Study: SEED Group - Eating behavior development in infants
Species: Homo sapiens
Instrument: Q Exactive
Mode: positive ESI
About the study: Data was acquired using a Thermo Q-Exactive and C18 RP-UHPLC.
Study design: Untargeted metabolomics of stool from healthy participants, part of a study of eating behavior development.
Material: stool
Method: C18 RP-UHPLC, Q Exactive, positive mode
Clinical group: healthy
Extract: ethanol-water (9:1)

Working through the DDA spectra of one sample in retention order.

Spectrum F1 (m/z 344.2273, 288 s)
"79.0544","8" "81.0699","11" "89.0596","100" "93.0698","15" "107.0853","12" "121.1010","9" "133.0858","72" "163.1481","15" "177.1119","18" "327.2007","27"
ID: [M+NH4]+ of C14H30O8: heptaethylene glycol, OCCOCCOCCOCCOCCOCCOCCO, or an isomer much like it.
Candidates for C14H30O8 [M+NH4]+, with the chance of each: heptaethylene glycol, OCCOCCOCCOCCOCCOCCOCCO 39%; other 61%
Peaks: 79.0544 = C6H7+; 81.0699 = C6H9+; 89.0596 = C4H9O2+; 93.0698 = C7H9+; 107.0853 = C8H11+; 121.1010 = C9H13+; 163.1481 = C12H19+; 177.1119 = C8H17O4+; 327.2007 = C14H31O8+

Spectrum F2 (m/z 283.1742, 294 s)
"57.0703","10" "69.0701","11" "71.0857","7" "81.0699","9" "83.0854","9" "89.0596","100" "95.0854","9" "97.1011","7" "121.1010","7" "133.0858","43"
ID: [M+H]+ of C12H26O7: Hexaethylene glycol, OCCOCCOCCOCCOCCOCCO, or an isomer much like it. Likely class: Organooxygen compounds.
Candidates for C12H26O7 [M+H]+, with the chance of each: Hexaethylene glycol, OCCOCCOCCOCCOCCOCCO 46%; other 54%
Peaks: 57.0703 = C4H9+; 69.0701 = C5H9+; 71.0857 = C5H11+; 81.0699 = C6H9+; 83.0854 = C6H11+; 89.0596 = C4H9O2+; 95.0854 = C7H11+; 97.1011 = C7H13+; 121.1010 = C9H13+

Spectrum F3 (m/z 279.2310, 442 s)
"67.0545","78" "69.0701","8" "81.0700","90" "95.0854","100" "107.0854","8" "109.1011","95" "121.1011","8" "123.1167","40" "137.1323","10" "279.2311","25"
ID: Ion formula C18H31O2+; adduct and structure open. Likely class: Fatty Acyls.
Peaks: 67.0545 = C5H7+; 69.0701 = C5H9+; 81.0700 = C6H9+; 95.0854 = C7H11+; 107.0854 = C8H11+; 109.1011 = C8H13+; 121.1011 = C9H13+; 123.1167 = C9H15+; 137.1323 = C10H17+; 279.2311 = C18H31O2+ (precursor)
